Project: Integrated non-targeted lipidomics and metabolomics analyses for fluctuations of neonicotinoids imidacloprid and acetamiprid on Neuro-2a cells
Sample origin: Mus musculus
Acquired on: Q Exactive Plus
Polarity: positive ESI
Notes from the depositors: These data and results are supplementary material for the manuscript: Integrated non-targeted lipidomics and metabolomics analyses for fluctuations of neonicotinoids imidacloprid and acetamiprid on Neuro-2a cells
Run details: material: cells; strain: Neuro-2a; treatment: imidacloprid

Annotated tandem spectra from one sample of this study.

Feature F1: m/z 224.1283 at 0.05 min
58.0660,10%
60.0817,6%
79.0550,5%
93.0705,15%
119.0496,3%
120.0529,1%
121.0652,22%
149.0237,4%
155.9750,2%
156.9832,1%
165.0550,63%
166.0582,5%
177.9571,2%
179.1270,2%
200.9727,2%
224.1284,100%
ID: Ion formula C12H18NO3+; adduct and structure open. Estimated probability 1.00.
Fragment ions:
  m/z 58.0660 C3H8N+
  m/z 60.0817 C3H10N+
  m/z 79.0550 C6H7+
  m/z 93.0705 C7H9+
  m/z 119.0496 C8H7O+
  m/z 121.0652 C8H9O+
  m/z 165.0550 C9H9O3+ (C3H9N lost)
  m/z 224.1284 precursor

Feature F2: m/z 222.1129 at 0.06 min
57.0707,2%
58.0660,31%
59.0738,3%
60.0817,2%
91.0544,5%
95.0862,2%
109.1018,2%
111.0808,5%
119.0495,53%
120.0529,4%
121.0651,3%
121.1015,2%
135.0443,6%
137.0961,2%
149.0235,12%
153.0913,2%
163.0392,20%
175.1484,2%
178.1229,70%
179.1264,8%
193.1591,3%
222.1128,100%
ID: Ion formula C12H16NO3+; adduct and structure open. Estimated probability 1.00.
Ranked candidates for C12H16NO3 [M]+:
  C[N+](C)(C)CC(=O)c1ccc(C(=O)O)cc1 (in silico), p=9%
  C[N+](C)(C)C(C(=O)O)C(=O)c1ccccc1 (in silico), p=7%
  other, p=84%
Fragment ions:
  m/z 58.0660 C3H8N+
  m/z 91.0544 C7H7+
  m/z 111.0808 C7H11O+
  m/z 119.0495 C8H7O+
  m/z 135.0443 C8H7O2+ (C4H9NO lost)
  m/z 149.0235 C8H5O3+ (C4H11N lost)
  m/z 163.0392 C9H7O3+ (C3H9N lost)
  m/z 178.1229 C11H16NO+ (CO2 lost)
  m/z 222.1128 precursor

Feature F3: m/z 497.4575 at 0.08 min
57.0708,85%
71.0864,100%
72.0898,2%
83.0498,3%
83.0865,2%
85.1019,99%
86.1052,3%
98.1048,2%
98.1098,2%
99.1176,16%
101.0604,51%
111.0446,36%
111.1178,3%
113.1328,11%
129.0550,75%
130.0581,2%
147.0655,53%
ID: Level 4: C31H60O4 | [M+H]+.
Fragment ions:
  m/z 57.0708 C4H9+
  m/z 71.0864 C5H11+
  m/z 85.1019 C6H13+
  m/z 99.1176 C7H15+
  m/z 101.0604 C5H9O2+
  m/z 111.0446 C6H7O2+
  m/z 113.1328 C8H17+
  m/z 129.0550 C6H9O3+
  m/z 147.0655 C6H11O4+

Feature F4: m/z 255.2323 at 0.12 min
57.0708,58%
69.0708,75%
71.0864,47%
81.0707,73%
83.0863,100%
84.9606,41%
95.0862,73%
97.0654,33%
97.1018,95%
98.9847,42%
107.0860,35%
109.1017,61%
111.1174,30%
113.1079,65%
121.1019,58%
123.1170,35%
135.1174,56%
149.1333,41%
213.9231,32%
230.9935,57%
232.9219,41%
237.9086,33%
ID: Ion formula C16H31O2+; adduct and structure open. Likely class: Fatty Acyls. Possibly formed in the source. Estimated probability 1.00.
Fragment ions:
  m/z 57.0708 C4H9+
  m/z 69.0708 C5H9+
  m/z 71.0864 C5H11+
  m/z 81.0707 C6H9+
  m/z 83.0863 C6H11+
  m/z 95.0862 C7H11+
  m/z 97.0654 C6H9O+
  m/z 97.1018 C7H13+
  m/z 107.0860 C8H11+
  m/z 109.1017 C8H13+
  m/z 111.1174 C8H15+
  m/z 121.1019 C9H13+
  m/z 123.1170 C9H15+
  m/z 135.1174 C10H15+

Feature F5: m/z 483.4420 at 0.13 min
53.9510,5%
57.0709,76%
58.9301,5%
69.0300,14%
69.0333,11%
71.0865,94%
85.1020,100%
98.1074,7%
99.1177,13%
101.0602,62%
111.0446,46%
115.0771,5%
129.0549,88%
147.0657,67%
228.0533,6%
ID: Ion formula C30H59O4+; adduct and structure open. Likely class: Fatty Acyls. Estimated probability 0.98.
Fragment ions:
  m/z 57.0709 C4H9+
  m/z 69.0333 C4H5O+
  m/z 71.0865 C5H11+
  m/z 85.1020 C6H13+
  m/z 99.1177 C7H15+
  m/z 101.0602 C5H9O2+
  m/z 111.0446 C6H7O2+
  m/z 129.0549 C6H9O3+
  m/z 147.0657 C6H11O4+

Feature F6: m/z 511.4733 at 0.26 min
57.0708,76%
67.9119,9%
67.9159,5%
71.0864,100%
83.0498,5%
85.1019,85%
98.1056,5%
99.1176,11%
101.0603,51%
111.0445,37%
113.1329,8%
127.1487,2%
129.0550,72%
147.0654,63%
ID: Ion formula C32H63O4+; adduct and structure open. Estimated probability 0.98.
Fragment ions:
  m/z 57.0708 C4H9+
  m/z 71.0864 C5H11+
  m/z 83.0498 C5H7O+
  m/z 85.1019 C6H13+
  m/z 99.1176 C7H15+
  m/z 101.0603 C5H9O2+
  m/z 111.0445 C6H7O2+
  m/z 113.1329 C8H17+
  m/z 129.0550 C6H9O3+
  m/z 147.0654 C6H11O4+

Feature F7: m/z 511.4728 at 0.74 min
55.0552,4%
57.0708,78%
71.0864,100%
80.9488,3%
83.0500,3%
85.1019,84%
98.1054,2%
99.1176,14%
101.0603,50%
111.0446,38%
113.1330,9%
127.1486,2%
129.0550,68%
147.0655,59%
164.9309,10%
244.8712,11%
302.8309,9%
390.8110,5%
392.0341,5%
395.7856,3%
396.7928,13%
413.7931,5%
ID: Ion formula C32H63O4+; adduct and structure open. Estimated probability 0.92.
Fragment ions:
  m/z 55.0552 C4H7+
  m/z 57.0708 C4H9+
  m/z 71.0864 C5H11+
  m/z 85.1019 C6H13+
  m/z 99.1176 C7H15+
  m/z 101.0603 C5H9O2+
  m/z 111.0446 C6H7O2+
  m/z 113.1330 C8H17+
  m/z 129.0550 C6H9O3+
  m/z 147.0655 C6H11O4+

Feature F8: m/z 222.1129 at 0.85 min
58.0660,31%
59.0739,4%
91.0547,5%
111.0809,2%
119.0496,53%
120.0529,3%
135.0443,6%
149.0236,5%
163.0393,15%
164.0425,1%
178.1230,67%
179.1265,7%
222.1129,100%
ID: Ion formula C12H16NO3+; adduct and structure open. Estimated probability 1.00.
Ranked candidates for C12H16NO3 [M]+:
  C[N+](C)(C)CC(=O)c1ccc(C(=O)O)cc1 (in silico), p=9%
  C[N+](C)(C)C(C(=O)O)C(=O)c1ccccc1 (in silico), p=7%
  other, p=84%
Fragment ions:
  m/z 58.0660 C3H8N+
  m/z 91.0547 C7H7+
  m/z 119.0496 C8H7O+
  m/z 135.0443 C8H7O2+ (C4H9NO lost)
  m/z 149.0236 C8H5O3+ (C4H11N lost)
  m/z 163.0393 C9H7O3+ (C3H9N lost)
  m/z 178.1230 C11H16NO+ (CO2 lost)
  m/z 222.1129 precursor

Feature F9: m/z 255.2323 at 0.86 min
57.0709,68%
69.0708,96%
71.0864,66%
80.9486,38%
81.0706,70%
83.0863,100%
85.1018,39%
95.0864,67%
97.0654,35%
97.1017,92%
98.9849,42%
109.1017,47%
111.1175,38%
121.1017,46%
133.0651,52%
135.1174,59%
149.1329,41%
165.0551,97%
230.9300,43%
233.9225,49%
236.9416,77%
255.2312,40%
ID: Ion formula C16H31O2+; adduct and structure open. Likely class: Fatty Acyls. Possibly formed in the source. Estimated probability 1.00.
Fragment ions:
  m/z 57.0709 C4H9+
  m/z 69.0708 C5H9+
  m/z 71.0864 C5H11+
  m/z 81.0706 C6H9+
  m/z 83.0863 C6H11+
  m/z 85.1018 C6H13+
  m/z 95.0864 C7H11+
  m/z 97.0654 C6H9O+
  m/z 97.1017 C7H13+
  m/z 109.1017 C8H13+
  m/z 111.1175 C8H15+
  m/z 121.1017 C9H13+
  m/z 135.1174 C10H15+
  m/z 255.2312 precursor

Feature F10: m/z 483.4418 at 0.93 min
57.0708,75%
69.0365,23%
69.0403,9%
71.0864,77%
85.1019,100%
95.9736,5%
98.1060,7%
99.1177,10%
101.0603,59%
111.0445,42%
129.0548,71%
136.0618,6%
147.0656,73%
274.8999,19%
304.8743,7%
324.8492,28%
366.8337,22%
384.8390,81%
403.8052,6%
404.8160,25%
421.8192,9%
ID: C30H59O4+; most likely C30H58O4 as [M+H]+. No structure assigned. Likely class: Fatty Acyls. Estimated probability 0.93.
Ranked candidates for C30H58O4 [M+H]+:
  bis(10-methylundecyl) hexanedioate, CC(C)CCCCCCCCCOC(=O)CCCCC(=O)OCCCCCCCCCC(C)C, p=24%
  didodecyl hexanedioate, CCCCCCCCCCCCOC(=O)CCCCC(=O)OCCCCCCCCCCCC, p=9%
  bis(2-ethyldecyl) hexanedioate, CCCCCCCCC(CC)COC(=O)CCCCC(=O)OCC(CC)CCCCCCCC, p=5%
  bis(2-butyloctyl) hexanedioate, CCCCCCC(CCCC)COC(=O)CCCCC(=O)OCC(CCCC)CCCCCC, p=4%
  other, p=58%
Fragment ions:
  m/z 57.0708 C4H9+
  m/z 71.0864 C5H11+
  m/z 85.1019 C6H13+
  m/z 99.1177 C7H15+
  m/z 101.0603 C5H9O2+
  m/z 111.0445 C6H7O2+
  m/z 129.0548 C6H9O3+
  m/z 147.0656 C6H11O4+

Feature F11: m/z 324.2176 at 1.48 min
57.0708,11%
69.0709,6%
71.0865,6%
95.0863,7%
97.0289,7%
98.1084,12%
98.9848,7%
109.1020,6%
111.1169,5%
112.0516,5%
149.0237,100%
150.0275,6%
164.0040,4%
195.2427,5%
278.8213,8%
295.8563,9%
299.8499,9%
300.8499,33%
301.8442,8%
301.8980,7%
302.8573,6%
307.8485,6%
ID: C18H30NO4+; most likely C18H26O4 as [M+NH4]+. No structure assigned. Estimated probability 0.92.
Ranked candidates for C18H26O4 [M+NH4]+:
  Decyl hydrogen phthalate, CCCCCCCCCCOC(=O)c1ccccc1C(=O)O, p=6%
  Dipentyl phthalate, CCCCCOC(=O)c1ccccc1C(=O)OCCCCC, p=5%
  Monoisodecyl phthalate, CC(C)CCCCCCCOC(=O)c1ccccc1C(=O)O, p=3%
  other, p=86%
Fragment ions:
  m/z 57.0708 C4H9+
  m/z 69.0709 C5H9+
  m/z 71.0865 C5H11+
  m/z 95.0863 C7H11+
  m/z 97.0289 C5H5O2+
  m/z 109.1020 C8H13+
  m/z 111.1169 C8H15+
  m/z 149.0237 C8H5O3+

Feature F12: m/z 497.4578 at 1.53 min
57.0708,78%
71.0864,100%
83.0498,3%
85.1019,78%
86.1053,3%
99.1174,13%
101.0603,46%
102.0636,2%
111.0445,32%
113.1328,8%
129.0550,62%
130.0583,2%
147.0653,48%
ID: C31H61O4+ fits the precursor and fragments; [M+H]+ of C31H60O4. Structure not assigned.
Fragment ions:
  m/z 57.0708 C4H9+
  m/z 71.0864 C5H11+
  m/z 85.1019 C6H13+
  m/z 99.1174 C7H15+
  m/z 101.0603 C5H9O2+
  m/z 111.0445 C6H7O2+
  m/z 113.1328 C8H17+
  m/z 129.0550 C6H9O3+
  m/z 147.0653 C6H11O4+

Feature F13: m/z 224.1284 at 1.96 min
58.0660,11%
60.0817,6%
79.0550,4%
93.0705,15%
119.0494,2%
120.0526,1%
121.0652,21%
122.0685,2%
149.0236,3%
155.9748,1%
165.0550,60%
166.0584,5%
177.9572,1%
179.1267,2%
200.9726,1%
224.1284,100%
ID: Ion formula C12H18NO3+; adduct and structure open. Estimated probability 1.00.
Fragment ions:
  m/z 58.0660 C3H8N+
  m/z 60.0817 C3H10N+
  m/z 79.0550 C6H7+
  m/z 93.0705 C7H9+
  m/z 121.0652 C8H9O+
  m/z 165.0550 C9H9O3+ (C3H9N lost)
  m/z 224.1284 precursor

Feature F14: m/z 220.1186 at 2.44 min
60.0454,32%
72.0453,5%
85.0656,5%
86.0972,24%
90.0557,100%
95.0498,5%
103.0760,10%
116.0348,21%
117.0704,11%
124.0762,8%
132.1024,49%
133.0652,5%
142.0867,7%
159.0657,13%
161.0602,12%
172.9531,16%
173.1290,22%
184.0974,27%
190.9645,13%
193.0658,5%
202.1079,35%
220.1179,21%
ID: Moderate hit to pantothenic acid, CC(C)(CO)C(O)C(=O)NCCC(=O)O; C9H17NO5 as [M+H]+. The formula is firmer than the structure. Belongs to Organooxygen compounds.
Fragment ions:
  m/z 72.0453 C3H6NO+
  m/z 85.0656 C5H9O+
  m/z 86.0972 C5H12N+
  m/z 90.0557 C3H8NO2+
  m/z 95.0498 C6H7O+
  m/z 103.0760 C5H11O2+
  m/z 116.0348 C4H6NO3+
  m/z 124.0762 C7H10NO+ (C2H8O4 lost)
  m/z 142.0867 C7H12NO2+ (C2H6O3 lost)
  m/z 184.0974 C9H14NO3+ (2 H2O lost)
  m/z 202.1079 C9H16NO4+ (H2O lost)
  m/z 220.1179 precursor

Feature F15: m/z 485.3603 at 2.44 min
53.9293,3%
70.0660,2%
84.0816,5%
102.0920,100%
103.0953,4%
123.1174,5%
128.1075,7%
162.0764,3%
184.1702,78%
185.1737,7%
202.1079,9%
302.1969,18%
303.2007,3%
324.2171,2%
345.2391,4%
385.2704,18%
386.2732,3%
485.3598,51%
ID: C26H49N2O6+; most likely C26H48N2O6 as [M+H]+. No structure assigned. Likely class: Piperidines. Estimated probability 0.98.
Ranked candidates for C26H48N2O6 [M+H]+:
  CC1(C)CC(OC(=O)CCC(=O)OC2CC(C)(C)N(CCO)C(C)(C)C2)CC(C)(C)N1CCO, p=49%
  CCON1C(C)(C)CC(OC(=O)CCC(=O)OC2CC(C)(C)N(OCC)C(C)(C)C2)CC1(C)C, p=5%
  other, p=46%
Fragment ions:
  m/z 84.0816 C5H10N+
  m/z 102.0920 C5H12NO+
  m/z 123.1174 C9H15+
  m/z 128.1075 C7H14NO+
  m/z 184.1702 C11H22NO+
  m/z 202.1079 C9H16NO4+
  m/z 302.1969 C15H28NO5+
  m/z 385.2704 C20H37N2O5+
  m/z 485.3598 precursor

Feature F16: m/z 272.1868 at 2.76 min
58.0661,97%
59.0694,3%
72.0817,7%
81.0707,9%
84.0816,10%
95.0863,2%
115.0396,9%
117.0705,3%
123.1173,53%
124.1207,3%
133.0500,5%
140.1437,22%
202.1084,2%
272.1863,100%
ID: C14H26NO4+; most likely C14H25NO4 as [M+H]+. No structure assigned. Likely class: Fatty Acyls. Estimated probability 0.97.
Ranked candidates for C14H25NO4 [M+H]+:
  COC(=O)CCC(=O)OC1CC(C)(C)NC(C)(C)C1, p=25%
  CC1(C)CC(OC(=O)CCCC(=O)O)CC(C)(C)N1, p=23%
  CC(CC(=O)OC1CC(C)(C)NC(C)(C)C1)C(=O)O, p=4%
  other, p=48%
Fragment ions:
  m/z 58.0661 C3H8N+
  m/z 72.0817 C4H10N+
  m/z 81.0707 C6H9+
  m/z 84.0816 C5H10N+
  m/z 115.0396 C5H7O3+
  m/z 123.1173 C9H15+
  m/z 133.0500 C5H9O4+
  m/z 140.1437 C9H18N+
  m/z 272.1863 precursor

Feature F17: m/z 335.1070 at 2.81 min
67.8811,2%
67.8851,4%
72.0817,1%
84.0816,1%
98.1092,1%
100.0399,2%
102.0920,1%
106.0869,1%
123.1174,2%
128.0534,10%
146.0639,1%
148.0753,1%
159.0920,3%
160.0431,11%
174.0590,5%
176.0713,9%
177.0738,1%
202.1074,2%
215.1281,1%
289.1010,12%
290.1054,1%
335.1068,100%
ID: Formula C16H18N2O4S, ion [M+H]+. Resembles Penicillin G (CC1(C)SC2C(NC(=O)Cc3ccccc3)C(=O)N2C1C(=O)O) but not peak for peak; possibly an isomer.
Fragment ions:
  m/z 100.0399 C4H6NO2+
  m/z 128.0534 C6H10NS+
  m/z 146.0639 C6H12NOS+
  m/z 159.0920 C10H11N2+
  m/z 160.0431 C6H10NO2S+
  m/z 174.0590 C7H12NO2S+
  m/z 176.0713 C10H10NO2+
  m/z 289.1010 C15H17N2O2S+ (CH2O2 lost)
  m/z 335.1068 precursor

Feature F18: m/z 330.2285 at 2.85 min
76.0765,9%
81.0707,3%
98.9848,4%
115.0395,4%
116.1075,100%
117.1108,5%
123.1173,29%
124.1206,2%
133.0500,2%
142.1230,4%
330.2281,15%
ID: C17H32NO5+; most likely C17H31NO5 as [M+H]+. No structure assigned. Estimated probability 0.96.
Ranked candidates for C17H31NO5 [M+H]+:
  COCCN1C(C)(C)CC(OC(=O)CCCC(=O)O)CC1(C)C (in silico), p=9%
  COCCN1C(C)(C)CC(OC(=O)CCC(=O)OC)CC1(C)C (in silico), p=6%
  other, p=85%
Fragment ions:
  m/z 76.0765 C3H10NO+
  m/z 116.1075 C6H14NO+
  m/z 123.1173 C9H15+
  m/z 142.1230 C8H16NO+
  m/z 330.2281 precursor

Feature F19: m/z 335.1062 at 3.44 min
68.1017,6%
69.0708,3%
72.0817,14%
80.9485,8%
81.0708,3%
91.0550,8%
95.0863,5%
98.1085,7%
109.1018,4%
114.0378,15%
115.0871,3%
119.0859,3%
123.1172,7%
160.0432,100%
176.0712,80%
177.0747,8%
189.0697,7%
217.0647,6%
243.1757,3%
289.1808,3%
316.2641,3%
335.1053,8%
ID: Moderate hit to Penicillin G, CC1(C)SC2C(NC(=O)Cc3ccccc3)C(=O)N2C1C(=O)O; C16H18N2O4S as [M+H]+. The formula is firmer than the structure. Class: Organic acids and derivatives > Carboxylic acids and derivatives.
Fragment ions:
  m/z 91.0550 C7H7+
  m/z 114.0378 C5H8NS+
  m/z 160.0432 C6H10NO2S+
  m/z 176.0712 C10H10NO2+
  m/z 189.0697 C7H13N2O2S+
  m/z 217.0647 C8H13N2O3S+
  m/z 335.1053 precursor

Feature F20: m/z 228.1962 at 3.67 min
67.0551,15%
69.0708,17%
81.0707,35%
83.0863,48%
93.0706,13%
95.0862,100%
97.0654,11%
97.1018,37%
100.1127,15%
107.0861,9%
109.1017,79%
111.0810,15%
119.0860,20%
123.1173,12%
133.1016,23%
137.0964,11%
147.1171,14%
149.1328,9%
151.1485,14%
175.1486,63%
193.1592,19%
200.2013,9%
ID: Ion formula C13H26NO2+; adduct and structure open. Likely class: Fatty Acyls. Estimated probability 1.00.
Fragment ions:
  m/z 67.0551 C5H7+
  m/z 69.0708 C5H9+
  m/z 81.0707 C6H9+
  m/z 83.0863 C6H11+
  m/z 93.0706 C7H9+
  m/z 95.0862 C7H11+
  m/z 97.0654 C6H9O+
  m/z 97.1018 C7H13+
  m/z 100.1127 C6H14N+
  m/z 107.0861 C8H11+
  m/z 109.1017 C8H13+
  m/z 111.0810 C7H11O+
  m/z 119.0860 C9H11+
  m/z 123.1173 C9H15+
  m/z 133.1016 C10H13+ (C3H13NO2 lost)
  m/z 147.1171 C11H15+ (C2H11NO2 lost)
  m/z 149.1328 C11H17+ (C2H9NO2 lost)
  m/z 151.1485 C11H19+ (C2H7NO2 lost)
  m/z 175.1486 C13H19+ (2 H2O + NH3 lost)
  m/z 193.1592 C13H21O+ (H2O + NH3 lost)
  m/z 200.2013 C12H26NO+ (CO lost)

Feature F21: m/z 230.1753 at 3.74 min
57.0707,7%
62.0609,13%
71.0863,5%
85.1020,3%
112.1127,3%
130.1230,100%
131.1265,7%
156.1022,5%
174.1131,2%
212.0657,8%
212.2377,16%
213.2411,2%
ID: Icaridin, CCC(C)OC(=O)N1CCCCC1CCO; C12H23NO3, [M+H]+. No standard was run. Likely class: Piperidines. Estimated probability 1.00.
Ranked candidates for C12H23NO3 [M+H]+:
  Icaridin, CCC(C)OC(=O)N1CCCCC1CCO, p=100%
  other, p=0%
Fragment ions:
  m/z 57.0707 C4H9+
  m/z 62.0609 C2H8NO+
  m/z 71.0863 C5H11+
  m/z 130.1230 C7H16NO+
  m/z 156.1022 C8H14NO2+ (C4H10O lost)

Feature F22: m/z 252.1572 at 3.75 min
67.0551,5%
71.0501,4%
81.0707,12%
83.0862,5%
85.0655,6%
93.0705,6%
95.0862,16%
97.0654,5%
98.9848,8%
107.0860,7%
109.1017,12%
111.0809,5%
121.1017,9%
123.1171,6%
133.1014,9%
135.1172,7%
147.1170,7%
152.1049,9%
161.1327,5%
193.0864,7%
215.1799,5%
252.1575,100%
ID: Icaridin, CCC(C)OC(=O)N1CCCCC1CCO; C12H23NO3, [M+Na]+. No standard was run. This ion alone may not settle the call. Estimated probability 0.93.
Fragment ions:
  m/z 67.0551 C5H7+
  m/z 71.0501 C4H7O+
  m/z 81.0707 C6H9+
  m/z 83.0862 C6H11+
  m/z 85.0655 C5H9O+
  m/z 93.0705 C7H9+
  m/z 95.0862 C7H11+
  m/z 97.0654 C6H9O+
  m/z 107.0860 C8H11+
  m/z 109.1017 C8H13+
  m/z 111.0809 C7H11O+
  m/z 121.1017 C9H13+
  m/z 123.1171 C9H15+
  m/z 133.1014 C10H13+
  m/z 135.1172 C10H15+
  m/z 147.1170 C11H15+
  m/z 152.1049 C7H15NNaO+
  m/z 161.1327 C12H17+ (H6NNaO3 lost)
  m/z 252.1575 precursor

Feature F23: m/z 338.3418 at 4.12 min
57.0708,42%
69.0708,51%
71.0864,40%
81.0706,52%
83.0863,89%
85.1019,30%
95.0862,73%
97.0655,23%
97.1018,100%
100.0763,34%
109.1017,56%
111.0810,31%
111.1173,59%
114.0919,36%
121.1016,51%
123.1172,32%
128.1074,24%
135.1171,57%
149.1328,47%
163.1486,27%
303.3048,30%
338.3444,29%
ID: [M+H]+ of FA 22:1 amide, C22H43NO; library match, given at the level the spectrum supports. Compound class: fatty acid amide.
Fragment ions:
  m/z 57.0708 C4H9+
  m/z 69.0708 C5H9+
  m/z 71.0864 C5H11+
  m/z 81.0706 C6H9+
  m/z 83.0863 C6H11+
  m/z 85.1019 C6H13+
  m/z 95.0862 C7H11+
  m/z 97.0655 C6H9O+
  m/z 97.1018 C7H13+
  m/z 100.0763 C5H10NO+
  m/z 109.1017 C8H13+
  m/z 111.0810 C7H11O+
  m/z 111.1173 C8H15+
  m/z 114.0919 C6H12NO+
  m/z 121.1016 C9H13+
  m/z 123.1172 C9H15+
  m/z 128.1074 C7H14NO+
  m/z 135.1171 C10H15+
  m/z 149.1328 C11H17+
  m/z 163.1486 C12H19+
  m/z 303.3048 C22H39+ (H2O + NH3 lost)
  m/z 338.3444 precursor

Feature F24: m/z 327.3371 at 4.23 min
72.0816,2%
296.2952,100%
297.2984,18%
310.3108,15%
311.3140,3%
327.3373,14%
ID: C20H43N2O+; most likely C20H42N2O as [M+H]+. No structure assigned. Estimated probability 0.99.
Ranked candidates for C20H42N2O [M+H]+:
  N-[3-(methylamino)propyl]hexadecanamide, CCCCCCCCCCCCCCCC(=O)NCCCNC, p=46%
  other, p=54%
Fragment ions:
  m/z 296.2952 C19H38NO+ (CH5N lost)
  m/z 310.3108 C20H40NO+ (NH3 lost)
  m/z 327.3373 precursor

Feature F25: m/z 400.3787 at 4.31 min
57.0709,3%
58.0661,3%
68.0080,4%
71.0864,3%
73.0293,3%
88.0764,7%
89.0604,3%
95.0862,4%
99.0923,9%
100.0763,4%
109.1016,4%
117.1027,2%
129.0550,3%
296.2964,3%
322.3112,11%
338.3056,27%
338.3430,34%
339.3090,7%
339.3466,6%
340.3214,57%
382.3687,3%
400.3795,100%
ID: Ion formula C24H50NO3+; adduct and structure open. Estimated probability 0.95.
Ranked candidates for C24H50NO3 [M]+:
  tris(2-hydroxyethyl)-[(Z)-octadec-9-enyl]azanium, CCCCCCCCC=CCCCCCCCC[N+](CCO)(CCO)CCO, p=11%
  other, p=89%
Fragment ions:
  m/z 57.0709 C4H9+
  m/z 58.0661 C3H8N+
  m/z 71.0864 C5H11+
  m/z 73.0293 C3H5O2+
  m/z 88.0764 C4H10NO+
  m/z 95.0862 C7H11+
  m/z 100.0763 C5H10NO+
  m/z 109.1016 C8H13+
  m/z 129.0550 C6H9O3+
  m/z 296.2964 C19H38NO+
  m/z 322.3112 C21H40NO+ (C3H10O2 lost)
  m/z 338.3056 C21H40NO2+ (C3H10O lost)
  m/z 338.3430 C22H44NO+ (C2H6O2 lost)
  m/z 340.3214 C21H42NO2+ (C3H8O lost)
  m/z 382.3687 C24H48NO2+ (H2O lost)
  m/z 400.3795 precursor
